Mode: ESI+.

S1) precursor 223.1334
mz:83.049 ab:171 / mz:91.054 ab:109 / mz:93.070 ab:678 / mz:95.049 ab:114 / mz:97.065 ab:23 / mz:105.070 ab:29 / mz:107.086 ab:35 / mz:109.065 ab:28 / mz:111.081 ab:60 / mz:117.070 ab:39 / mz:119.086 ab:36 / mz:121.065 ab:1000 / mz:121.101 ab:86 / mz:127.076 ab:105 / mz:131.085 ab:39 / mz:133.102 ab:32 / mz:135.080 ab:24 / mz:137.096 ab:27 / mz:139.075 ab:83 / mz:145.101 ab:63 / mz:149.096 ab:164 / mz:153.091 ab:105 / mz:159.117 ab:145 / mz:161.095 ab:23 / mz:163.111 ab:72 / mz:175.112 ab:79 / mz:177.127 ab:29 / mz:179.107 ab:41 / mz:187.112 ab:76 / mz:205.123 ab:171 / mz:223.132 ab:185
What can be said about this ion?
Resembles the [M+H-H2O]+ spectrum of a known compound (CC(=O)CCCCC(=O)CCCCC(=O)O, m/z 211.1329); the precursor differs by +C. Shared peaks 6, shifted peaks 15. That gives C13H19O3+. The scaffold is a hypothesis. Observed at 81 s.
Assigned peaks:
- m/z 83.049 C5H7O+
- m/z 91.054 C7H7+
- m/z 93.070 C7H9+
- m/z 95.049 C6H7O+
- m/z 97.065 C6H9O+
- m/z 105.070 C8H9+
- m/z 107.086 C8H11+
- m/z 109.065 C7H9O+
- m/z 111.081 C7H11O+
- m/z 117.070 C9H9+
- m/z 119.086 C9H11+
- m/z 121.065 C8H9O+
- m/z 121.101 C9H13+
- m/z 127.076 C7H11O2+
- m/z 131.085 C10H11+
- m/z 133.102 C10H13+
- m/z 135.080 C9H11O+
- m/z 139.075 C8H11O2+
- m/z 145.101 C11H13+
- m/z 153.091 C9H13O2+
- m/z 159.117 C12H15+
- m/z 163.111 C11H15O+
- m/z 175.112 C12H15O+
- m/z 177.127 C12H17O+
- m/z 187.112 C13H15O+
- m/z 205.123 C13H17O2+
- m/z 223.132 C13H19O3+ (precursor)

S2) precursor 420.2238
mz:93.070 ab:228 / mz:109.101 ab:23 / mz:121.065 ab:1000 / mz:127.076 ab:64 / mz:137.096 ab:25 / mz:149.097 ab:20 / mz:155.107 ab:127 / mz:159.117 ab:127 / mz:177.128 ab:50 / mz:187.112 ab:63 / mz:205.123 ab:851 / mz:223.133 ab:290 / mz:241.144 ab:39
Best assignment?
Likely formula C19H30O9 ([M+NH4]+, ion C19H34NO9+). Confidence 0.97. Observed at 81 s.
Assigned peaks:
- m/z 93.070 C7H9+
- m/z 121.065 C8H9O+
- m/z 127.076 C7H11O2+
- m/z 155.107 C9H15O2+
- m/z 159.117 C12H15+
- m/z 177.128 C12H17O+
- m/z 187.112 C13H15O+
- m/z 205.123 C13H17O2+
- m/z 223.133 C13H19O3+

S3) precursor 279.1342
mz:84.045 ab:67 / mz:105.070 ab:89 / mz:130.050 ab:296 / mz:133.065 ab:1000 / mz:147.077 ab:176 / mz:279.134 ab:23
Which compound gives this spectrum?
Likely formula C14H18N2O4 ([M+H]+, ion C14H19N2O4+). Likely class: Carboxylic acids and derivatives. Confidence 0.97. Observed at 83 s.
Assigned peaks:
- m/z 84.045 C4H6NO+
- m/z 105.070 C8H9+
- m/z 130.050 C5H8NO3+
- m/z 133.065 C9H9O+
- m/z 147.077 C5H11N2O3+
- m/z 279.134 C14H19N2O4+ (precursor)
Chance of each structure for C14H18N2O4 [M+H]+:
- NC(=O)CCC(NCC=Cc1ccc(O)cc1)C(=O)O (in silico), p=8%
- NC(CCC(=O)NC1CCOc2ccccc21)C(=O)O (in silico), p=5%
- other, p=87%

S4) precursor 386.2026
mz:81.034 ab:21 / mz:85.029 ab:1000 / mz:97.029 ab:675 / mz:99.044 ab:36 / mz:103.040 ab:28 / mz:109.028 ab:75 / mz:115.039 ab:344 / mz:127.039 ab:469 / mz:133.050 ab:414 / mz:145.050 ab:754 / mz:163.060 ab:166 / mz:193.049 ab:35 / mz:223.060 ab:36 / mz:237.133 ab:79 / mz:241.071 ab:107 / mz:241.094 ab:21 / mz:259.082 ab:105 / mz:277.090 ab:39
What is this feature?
Likely formula C15H28O10 ([M+NH4]+, ion C15H32NO10+). Confidence 1.00. Observed at 83 s.
Assigned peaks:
- m/z 85.029 C4H5O2+
- m/z 97.029 C5H5O2+
- m/z 109.028 C6H5O2+
- m/z 115.039 C5H7O3+
- m/z 127.039 C6H7O3+
- m/z 133.050 C5H9O4+
- m/z 145.050 C6H9O4+
- m/z 163.060 C6H11O5+
- m/z 237.133 C10H21O6+
Chance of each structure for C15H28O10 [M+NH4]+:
- CCCCOC1OC(COC2OCC(O)C(O)C2O)C(O)C(O)C1O (in silico), p=7%
- CCC(C)OC1OC(COC2OCC(O)C(O)C2O)C(O)C(O)C1O (in silico), p=5%
- CC(C)COC1OC(COC2OCC(O)C(O)C2O)C(O)C(O)C1O (in silico), p=4%
- other, p=84%

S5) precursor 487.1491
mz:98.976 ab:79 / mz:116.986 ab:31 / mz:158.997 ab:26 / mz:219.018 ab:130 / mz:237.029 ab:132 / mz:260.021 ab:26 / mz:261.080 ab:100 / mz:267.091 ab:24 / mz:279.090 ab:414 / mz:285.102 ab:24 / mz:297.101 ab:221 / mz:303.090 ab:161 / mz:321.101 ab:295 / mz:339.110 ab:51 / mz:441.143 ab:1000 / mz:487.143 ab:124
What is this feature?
Unassigned. Observed at 88 s.

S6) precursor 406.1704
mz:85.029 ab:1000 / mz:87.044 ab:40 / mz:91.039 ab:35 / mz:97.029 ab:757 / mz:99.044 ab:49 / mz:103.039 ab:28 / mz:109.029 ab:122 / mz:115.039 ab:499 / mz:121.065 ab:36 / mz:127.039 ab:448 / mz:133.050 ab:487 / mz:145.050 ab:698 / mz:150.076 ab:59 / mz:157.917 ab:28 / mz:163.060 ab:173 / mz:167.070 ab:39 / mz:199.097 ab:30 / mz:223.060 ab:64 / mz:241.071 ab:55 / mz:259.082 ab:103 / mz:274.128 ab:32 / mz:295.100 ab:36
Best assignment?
Likely formula C17H24O10 ([M+NH4]+, ion C17H28NO10+). Confidence 0.99. Observed at 89 s.
Assigned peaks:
- m/z 85.029 C4H5O2+
- m/z 97.029 C5H5O2+
- m/z 99.044 C5H7O2+
- m/z 109.029 C6H5O2+
- m/z 115.039 C5H7O3+
- m/z 127.039 C6H7O3+
- m/z 133.050 C5H9O4+
- m/z 145.050 C6H9O4+
- m/z 150.076 C5H12NO4+
- m/z 163.060 C6H11O5+
- m/z 223.060 C11H11O5+
- m/z 241.071 C11H13O6+
- m/z 259.082 C11H15O7+
Chance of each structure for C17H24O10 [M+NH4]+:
- OC1COC(OCC2OC(Oc3ccccc3)C(O)C(O)C2O)C(O)C1O, p=43%
- OCC1OC(OCC2OC(Oc3ccccc3)C(O)C(O)C2O)C(O)C1O, p=22%
- OCC1(O)COC(OCC2OC(Oc3ccccc3)C(O)C(O)C2O)C1O, p=4%
- other, p=31%

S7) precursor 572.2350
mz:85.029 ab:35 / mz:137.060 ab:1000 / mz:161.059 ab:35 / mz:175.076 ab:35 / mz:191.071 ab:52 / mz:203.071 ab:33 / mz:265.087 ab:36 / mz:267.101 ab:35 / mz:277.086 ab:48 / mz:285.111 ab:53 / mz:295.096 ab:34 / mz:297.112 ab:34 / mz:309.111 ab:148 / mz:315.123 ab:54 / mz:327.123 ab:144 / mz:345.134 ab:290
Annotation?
Likely formula C26H34O13 ([M+NH4]+, ion C26H38NO13+). Confidence 1.00. Observed at 90 s.
Assigned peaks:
- m/z 137.060 C8H9O2+
- m/z 191.071 C11H11O3+
- m/z 277.086 C18H13O3+
- m/z 285.111 C17H17O4+
- m/z 309.111 C19H17O4+
- m/z 315.123 C18H19O5+
- m/z 345.134 C19H21O6+
Chance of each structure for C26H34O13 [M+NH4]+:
- COc1cc(C2OCC(O)(Cc3ccc(OC4OC(CO)C(O)C(O)C4O)c(OC)c3)C2(O)CO)ccc1O, p=6%
- COc1cc(CC2(O)COC(c3ccc(OC4OC(CO)C(O)C(O)C4O)c(OC)c3)C2(O)CO)ccc1O, p=4%
- other, p=90%

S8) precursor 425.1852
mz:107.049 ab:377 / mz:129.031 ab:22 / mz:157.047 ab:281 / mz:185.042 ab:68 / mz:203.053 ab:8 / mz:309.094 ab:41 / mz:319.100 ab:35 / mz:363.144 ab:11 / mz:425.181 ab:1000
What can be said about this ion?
No confident match or formula. Observed at 90 s.

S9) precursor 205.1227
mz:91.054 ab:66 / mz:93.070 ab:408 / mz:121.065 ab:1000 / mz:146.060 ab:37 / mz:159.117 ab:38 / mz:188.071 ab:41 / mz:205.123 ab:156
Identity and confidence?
Ion formula C13H17O2+; adduct and structure open. Confidence 1.00. Observed at 90 s.
Assigned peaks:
- m/z 91.054 C7H7+
- m/z 93.070 C7H9+
- m/z 121.065 C8H9O+
- m/z 205.123 C13H17O2+ (precursor)

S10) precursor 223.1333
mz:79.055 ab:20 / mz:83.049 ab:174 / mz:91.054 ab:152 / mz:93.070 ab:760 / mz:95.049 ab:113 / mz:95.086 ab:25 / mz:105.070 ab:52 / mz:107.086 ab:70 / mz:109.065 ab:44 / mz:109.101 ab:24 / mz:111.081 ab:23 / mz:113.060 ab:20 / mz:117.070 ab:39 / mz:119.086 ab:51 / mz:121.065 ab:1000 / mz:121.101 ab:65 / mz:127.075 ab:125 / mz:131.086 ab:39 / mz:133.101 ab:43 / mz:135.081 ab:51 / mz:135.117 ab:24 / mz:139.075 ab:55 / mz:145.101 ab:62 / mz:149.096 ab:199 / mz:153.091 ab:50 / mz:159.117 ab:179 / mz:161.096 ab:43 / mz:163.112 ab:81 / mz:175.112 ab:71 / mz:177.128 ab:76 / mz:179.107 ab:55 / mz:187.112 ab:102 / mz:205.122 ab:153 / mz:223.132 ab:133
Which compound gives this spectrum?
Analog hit: a known compound | CC(=O)CCCCC(=O)CCCCC(=O)O | [M+H-H2O]+ | delta +12.0000 | +C. (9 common, 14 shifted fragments) That gives C13H19O3+. Treat the relationship as a lead only. Observed at 91 s.
Assigned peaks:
- m/z 79.055 C6H7+
- m/z 83.049 C5H7O+
- m/z 91.054 C7H7+
- m/z 93.070 C7H9+
- m/z 95.049 C6H7O+
- m/z 95.086 C7H11+
- m/z 105.070 C8H9+
- m/z 107.086 C8H11+
- m/z 109.065 C7H9O+
- m/z 111.081 C7H11O+
- m/z 113.060 C6H9O2+
- m/z 117.070 C9H9+
- m/z 119.086 C9H11+
- m/z 121.065 C8H9O+
- m/z 121.101 C9H13+
- m/z 127.075 C7H11O2+
- m/z 131.086 C10H11+
- m/z 133.101 C10H13+
- m/z 135.081 C9H11O+
- m/z 139.075 C8H11O2+
- m/z 145.101 C11H13+
- m/z 153.091 C9H13O2+
- m/z 159.117 C12H15+
- m/z 163.112 C11H15O+
- m/z 175.112 C12H15O+
- m/z 177.128 C12H17O+
- m/z 187.112 C13H15O+
- m/z 205.122 C13H17O2+
- m/z 223.132 C13H19O3+ (precursor)

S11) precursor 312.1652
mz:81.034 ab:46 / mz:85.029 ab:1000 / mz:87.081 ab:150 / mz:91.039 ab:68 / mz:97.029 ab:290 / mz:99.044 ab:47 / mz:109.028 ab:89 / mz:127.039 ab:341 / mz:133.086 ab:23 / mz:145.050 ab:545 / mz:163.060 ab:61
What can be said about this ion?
Likely formula C12H22O8 ([M+NH4]+, ion C12H26NO8+). Confidence 1.00. Observed at 93 s.
Assigned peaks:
- m/z 81.034 C5H5O+
- m/z 85.029 C4H5O2+
- m/z 87.081 C5H11O+
- m/z 91.039 C3H7O3+
- m/z 97.029 C5H5O2+
- m/z 99.044 C5H7O2+
- m/z 109.028 C6H5O2+
- m/z 127.039 C6H7O3+
- m/z 145.050 C6H9O4+
- m/z 163.060 C6H11O5+

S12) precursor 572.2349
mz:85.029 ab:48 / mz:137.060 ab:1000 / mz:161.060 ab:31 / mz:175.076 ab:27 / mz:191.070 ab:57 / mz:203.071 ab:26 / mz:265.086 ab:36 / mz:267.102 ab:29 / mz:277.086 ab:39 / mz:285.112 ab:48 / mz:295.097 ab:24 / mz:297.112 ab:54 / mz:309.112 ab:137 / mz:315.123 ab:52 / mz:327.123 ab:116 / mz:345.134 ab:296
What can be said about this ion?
Likely formula C26H34O13 ([M+NH4]+, ion C26H38NO13+). Confidence 1.00. Observed at 100 s.
Assigned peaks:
- m/z 85.029 C4H5O2+
- m/z 137.060 C8H9O2+
- m/z 191.070 C11H11O3+
- m/z 285.112 C17H17O4+
- m/z 297.112 C18H17O4+
- m/z 309.112 C19H17O4+
- m/z 315.123 C18H19O5+
- m/z 345.134 C19H21O6+
Chance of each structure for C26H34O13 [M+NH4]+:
- COc1cc(C2OCC(O)(Cc3ccc(OC4OC(CO)C(O)C(O)C4O)c(OC)c3)C2(O)CO)ccc1O, p=6%
- COc1cc(CC2(O)COC(c3ccc(OC4OC(CO)C(O)C(O)C4O)c(OC)c3)C2(O)CO)ccc1O, p=4%
- other, p=90%

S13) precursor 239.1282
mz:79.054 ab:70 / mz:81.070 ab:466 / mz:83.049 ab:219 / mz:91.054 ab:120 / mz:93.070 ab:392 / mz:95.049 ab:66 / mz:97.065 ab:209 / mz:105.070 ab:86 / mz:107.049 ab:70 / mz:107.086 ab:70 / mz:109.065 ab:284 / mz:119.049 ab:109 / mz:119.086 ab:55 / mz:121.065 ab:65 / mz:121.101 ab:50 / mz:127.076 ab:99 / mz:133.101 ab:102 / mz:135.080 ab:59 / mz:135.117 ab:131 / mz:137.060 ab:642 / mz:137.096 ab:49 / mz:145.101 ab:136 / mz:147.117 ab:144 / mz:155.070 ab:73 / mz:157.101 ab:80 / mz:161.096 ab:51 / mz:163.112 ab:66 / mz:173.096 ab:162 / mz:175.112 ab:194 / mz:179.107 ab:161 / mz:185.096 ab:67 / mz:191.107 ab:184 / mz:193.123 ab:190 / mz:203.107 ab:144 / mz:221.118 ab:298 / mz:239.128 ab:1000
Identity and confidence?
Likely formula C13H18O4 ([M+H]+, ion C13H19O4+). Confidence 0.76. Observed at 102 s.
Assigned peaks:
- m/z 79.054 C6H7+
- m/z 81.070 C6H9+
- m/z 83.049 C5H7O+
- m/z 91.054 C7H7+
- m/z 93.070 C7H9+
- m/z 95.049 C6H7O+
- m/z 97.065 C6H9O+
- m/z 105.070 C8H9+
- m/z 107.049 C7H7O+
- m/z 107.086 C8H11+
- m/z 109.065 C7H9O+
- m/z 119.049 C8H7O+
- m/z 119.086 C9H11+
- m/z 121.065 C8H9O+
- m/z 121.101 C9H13+
- m/z 127.076 C7H11O2+
- m/z 133.101 C10H13+
- m/z 135.080 C9H11O+
- m/z 135.117 C10H15+
- m/z 137.060 C8H9O2+
- m/z 137.096 C9H13O+
- m/z 145.101 C11H13+
- m/z 147.117 C11H15+
- m/z 155.070 C8H11O3+
- m/z 157.101 C12H13+
- m/z 161.096 C11H13O+
- m/z 163.112 C11H15O+
- m/z 173.096 C12H13O+
- m/z 175.112 C12H15O+
- m/z 179.107 C11H15O2+
- m/z 185.096 C13H13O+
- m/z 191.107 C12H15O2+
- m/z 193.123 C12H17O2+
- m/z 203.107 C13H15O2+
- m/z 221.118 C13H17O3+
- m/z 239.128 C13H19O4+ (precursor)

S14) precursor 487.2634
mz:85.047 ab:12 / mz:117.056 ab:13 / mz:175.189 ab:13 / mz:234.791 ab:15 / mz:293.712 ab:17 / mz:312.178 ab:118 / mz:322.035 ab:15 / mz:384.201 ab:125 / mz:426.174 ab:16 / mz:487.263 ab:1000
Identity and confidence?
Not annotated. Observed at 103 s.

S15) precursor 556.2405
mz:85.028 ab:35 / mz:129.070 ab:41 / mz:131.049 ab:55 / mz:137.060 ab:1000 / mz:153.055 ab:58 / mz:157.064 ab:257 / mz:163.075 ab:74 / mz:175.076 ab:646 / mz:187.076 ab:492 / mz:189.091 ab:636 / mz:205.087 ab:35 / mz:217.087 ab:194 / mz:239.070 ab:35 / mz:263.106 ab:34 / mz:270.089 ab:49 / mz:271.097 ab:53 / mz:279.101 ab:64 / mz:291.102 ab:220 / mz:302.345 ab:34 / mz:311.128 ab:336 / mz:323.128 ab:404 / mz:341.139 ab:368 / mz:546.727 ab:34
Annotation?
C26H34O12, [M+NH4]+, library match (level 2). SMILES c1cc(C2OCC(C(O)c3ccc(O)c(OC)c3)C2CO)cc(OC)c1OC1OC(CO)C(O)C(O)C1O No standard was run, so an isomer is possible. Observed at 104 s.
Assigned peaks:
- m/z 137.060 C8H9O2+
- m/z 153.055 C8H9O3+
- m/z 157.064 C11H9O+
- m/z 163.075 C10H11O2+
- m/z 175.076 C11H11O2+
- m/z 187.076 C12H11O2+
- m/z 189.091 C12H13O2+
- m/z 205.087 C12H13O3+
- m/z 217.087 C13H13O3+
- m/z 271.097 C16H15O4+
- m/z 279.101 C18H15O3+
- m/z 291.102 C19H15O3+

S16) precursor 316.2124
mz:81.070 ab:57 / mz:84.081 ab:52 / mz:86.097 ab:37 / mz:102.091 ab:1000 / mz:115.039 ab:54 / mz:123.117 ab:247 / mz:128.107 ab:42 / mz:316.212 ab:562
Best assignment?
Likely formula C16H29NO5 ([M+H]+, ion C16H30NO5+). Likely class: Fatty Acyls. Confidence 0.91. Observed at 105 s.
Assigned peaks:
- m/z 81.070 C6H9+
- m/z 84.081 C5H10N+
- m/z 102.091 C5H12NO+
- m/z 115.039 C5H7O3+
- m/z 123.117 C9H15+
- m/z 128.107 C7H14NO+
- m/z 316.212 C16H30NO5+ (precursor)
Chance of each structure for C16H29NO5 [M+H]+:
- COC(=O)CCC(=O)OCCN1C(C)(C)CC(O)CC1(C)C, p=11%
- CC1(C)CC(OC(=O)CCCC(=O)O)CC(C)(C)N1CCO (in silico), p=3%
- COC(=O)CCC(=O)OC1CC(C)(C)N(CCO)C(C)(C)C1 (in silico), p=3%
- other, p=83%

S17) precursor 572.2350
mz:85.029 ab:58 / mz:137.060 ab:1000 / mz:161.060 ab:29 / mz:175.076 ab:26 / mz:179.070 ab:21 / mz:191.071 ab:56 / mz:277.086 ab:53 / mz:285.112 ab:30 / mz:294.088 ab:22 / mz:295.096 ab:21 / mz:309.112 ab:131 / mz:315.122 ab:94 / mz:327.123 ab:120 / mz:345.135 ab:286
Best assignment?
Likely formula C26H34O13 ([M+NH4]+, ion C26H38NO13+). Confidence 1.00. Observed at 107 s.
Assigned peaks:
- m/z 85.029 C4H5O2+
- m/z 137.060 C8H9O2+
- m/z 191.071 C11H11O3+
- m/z 277.086 C18H13O3+
- m/z 309.112 C19H17O4+
- m/z 315.122 C18H19O5+
- m/z 345.135 C19H21O6+
Chance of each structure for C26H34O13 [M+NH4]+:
- COc1cc(C2OCC(O)(Cc3ccc(OC4OC(CO)C(O)C(O)C4O)c(OC)c3)C2(O)CO)ccc1O, p=6%
- COc1cc(CC2(O)COC(c3ccc(OC4OC(CO)C(O)C(O)C4O)c(OC)c3)C2(O)CO)ccc1O, p=4%
- other, p=90%

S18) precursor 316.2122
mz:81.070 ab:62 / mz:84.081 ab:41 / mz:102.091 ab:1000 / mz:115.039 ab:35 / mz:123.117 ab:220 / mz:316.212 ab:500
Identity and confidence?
Likely formula C16H29NO5 ([M+H]+, ion C16H30NO5+). Likely class: Fatty Acyls. Confidence 0.91. Observed at 110 s.
Assigned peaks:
- m/z 81.070 C6H9+
- m/z 84.081 C5H10N+
- m/z 102.091 C5H12NO+
- m/z 123.117 C9H15+
- m/z 316.212 C16H30NO5+ (precursor)
Chance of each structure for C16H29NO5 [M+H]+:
- COC(=O)CCC(=O)OCCN1C(C)(C)CC(O)CC1(C)C, p=11%
- CC1(C)CC(OC(=O)CCCC(=O)O)CC(C)(C)N1CCO (in silico), p=3%
- COC(=O)CCC(=O)OC1CC(C)(C)N(CCO)C(C)(C)C1 (in silico), p=3%
- other, p=83%

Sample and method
Organism: Cucumis melo
Instrument: Q Exactive
Material: stem 1
Treatment: Pseudomonas 1606 and 3610 together
Study: bacterized plants
Accession: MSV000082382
